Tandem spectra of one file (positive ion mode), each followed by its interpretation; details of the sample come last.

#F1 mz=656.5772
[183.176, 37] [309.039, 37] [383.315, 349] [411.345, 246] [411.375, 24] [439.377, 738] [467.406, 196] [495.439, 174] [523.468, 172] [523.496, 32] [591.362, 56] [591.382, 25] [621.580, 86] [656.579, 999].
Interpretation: Level 3: TG 36:0 | C39H74O6 | [M+NH4]+. tR 8.8 min.
Fragment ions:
  383.315 C23H43O4+
  411.345 C25H47O4+
  439.377 C27H51O4+
  495.439 C31H59O4+
  656.579 precursor

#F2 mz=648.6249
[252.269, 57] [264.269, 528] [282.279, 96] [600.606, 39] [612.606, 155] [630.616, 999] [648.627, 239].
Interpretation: Level 3: Cer 18:1;O2/24:1 | C42H81NO3 | [M+H]+. tR 8.5 min.
Fragment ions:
  252.269 C17H34N+
  264.269 C18H34N+
  282.279 C18H36NO+
  612.606 C42H78NO+ loss of 2 H2O
  630.616 C42H80NO2+ loss of H2O
  648.627 precursor

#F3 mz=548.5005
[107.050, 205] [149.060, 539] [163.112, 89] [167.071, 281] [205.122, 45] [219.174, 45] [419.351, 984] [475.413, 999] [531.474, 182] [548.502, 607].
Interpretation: Composition C35H66NO3+; not identified further. Likely class: Fatty Acyls. tR 8.3 min.
Fragment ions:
  107.050 C7H7O+
  149.060 C9H9O2+
  163.112 C11H15O+
  167.071 C9H11O3+
  205.122 C13H17O2+
  219.174 C15H23O+
  419.351 C27H47O3+
  475.413 C31H55O3+ loss of C4H11N
  531.474 C35H63O3+ loss of NH3
  548.502 precursor

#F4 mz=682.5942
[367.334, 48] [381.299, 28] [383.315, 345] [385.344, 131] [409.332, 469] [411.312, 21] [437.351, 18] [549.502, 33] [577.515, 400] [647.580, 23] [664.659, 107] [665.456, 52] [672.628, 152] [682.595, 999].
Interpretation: Level 3: TG 38:1 | C41H76O6 | [M+NH4]+. tR 8.9 min.
Fragment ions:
  367.334 C27H43+
  381.299 C23H41O4+
  383.315 C23H43O4+
  409.332 C25H45O4+
  411.312 C24H43O5+
  549.502 C39H65O+
  577.515 C37H69O4+
  682.595 precursor

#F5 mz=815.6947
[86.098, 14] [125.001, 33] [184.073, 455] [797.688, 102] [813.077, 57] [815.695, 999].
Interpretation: [M+H]+ of SM 42:1;O2, C47H95N2O6P (rule-based lipid annotation). Sum composition; the individual chains are not resolved. tR 8.4 min.
Fragment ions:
  125.001 C2H6O4P+
  184.073 C5H15NO4P+
  797.688 C47H94N2O5P+ loss of H2O
  815.695 precursor

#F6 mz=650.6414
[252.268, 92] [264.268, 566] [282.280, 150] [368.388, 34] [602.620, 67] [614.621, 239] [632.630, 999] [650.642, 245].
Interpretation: Cer 18:1;O2/24:0, C42H83NO3, [M+H]+; ceramide by its class-specific fragments. Double-bond positions are not determined. tR 8.9 min.
Fragment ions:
  252.268 C17H34N+
  264.268 C18H34N+
  282.280 C18H36NO+
  602.620 C41H80NO+ loss of CH4O2
  614.621 C42H80NO+ loss of 2 H2O
  650.642 precursor

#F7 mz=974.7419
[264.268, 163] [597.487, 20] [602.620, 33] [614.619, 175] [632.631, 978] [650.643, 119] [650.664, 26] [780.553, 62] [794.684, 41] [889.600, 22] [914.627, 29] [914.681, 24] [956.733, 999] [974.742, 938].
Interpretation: [M+H]+ of Hex2Cer 18:1;O2/24:0, C54H103NO13; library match, given at the level the spectrum supports. tR 8.2 min.
Fragment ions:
  264.268 C18H34N+
  602.620 C41H80NO+
  632.631 C42H82NO2+
  794.684 C48H92NO7+
  974.742 precursor

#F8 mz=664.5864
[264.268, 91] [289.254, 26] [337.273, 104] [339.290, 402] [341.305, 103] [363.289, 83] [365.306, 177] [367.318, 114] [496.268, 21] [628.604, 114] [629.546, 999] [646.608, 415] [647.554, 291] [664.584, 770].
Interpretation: DG 38:3, C41H74O5, [M+NH4]+; diacylglycerol by its class-specific fragments. tR 8.3 min.
Fragment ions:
  264.268 C18H34N+
  337.273 C21H37O3+
  339.290 C21H39O3+
  341.305 C21H41O3+
  363.289 C23H39O3+
  365.306 C23H41O3+
  629.546 C41H73O4+ loss of H2O + NH3
  664.584 precursor

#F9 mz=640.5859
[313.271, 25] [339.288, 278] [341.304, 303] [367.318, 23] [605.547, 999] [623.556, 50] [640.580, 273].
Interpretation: diacylglycerol; DG 18:0_18:1; C39H74O5; [M+NH4]+. tR 8.6 min.
Fragment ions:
  339.288 C21H39O3+
  341.304 C21H41O3+
  605.547 C39H73O4+ loss of H2O + NH3
  640.580 precursor

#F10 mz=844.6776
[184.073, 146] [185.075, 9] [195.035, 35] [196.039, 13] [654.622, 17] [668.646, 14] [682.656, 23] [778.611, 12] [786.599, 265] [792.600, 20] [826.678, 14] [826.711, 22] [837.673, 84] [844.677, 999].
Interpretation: [M+H]+ of PC 40:1, C48H94NO8P (rule-based lipid annotation). Only the total of carbons and double bonds is known. tR 8.5 min.
Fragment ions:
  184.073 C5H15NO4P+
  778.611 C46H85NO6P+ loss of C2H10O2
  786.599 C44H85NO8P+ loss of C4H10
  844.677 precursor

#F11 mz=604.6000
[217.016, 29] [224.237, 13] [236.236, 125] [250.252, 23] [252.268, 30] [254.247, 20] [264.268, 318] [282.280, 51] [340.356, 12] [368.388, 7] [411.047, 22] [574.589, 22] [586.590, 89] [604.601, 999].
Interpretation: Composition C40H78NO2+; not identified further. Likely class: Sphingolipids. tR 8.5 min.
Fragment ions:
  224.237 C15H30N+
  236.236 C16H30N+
  250.252 C17H32N+
  252.268 C17H34N+
  254.247 C16H32NO+
  264.268 C18H34N+
  282.280 C18H36NO+
  574.589 C39H76NO+ loss of CH2O
  586.590 C40H76NO+ loss of H2O
  604.601 precursor

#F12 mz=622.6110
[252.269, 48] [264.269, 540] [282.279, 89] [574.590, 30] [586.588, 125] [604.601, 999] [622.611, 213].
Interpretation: ceramide; Cer 18:1;O2/22:0; C40H79NO3; [M+H]+. tR 8.5 min.
Fragment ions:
  252.269 C17H34N+
  264.269 C18H34N+
  282.279 C18H36NO+
  604.601 C40H78NO2+ loss of H2O
  622.611 precursor

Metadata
Species: Homo sapiens
Sample metadata: material: fasted plasma; method: positive mode QTOF; clinical group: healthy control
Title: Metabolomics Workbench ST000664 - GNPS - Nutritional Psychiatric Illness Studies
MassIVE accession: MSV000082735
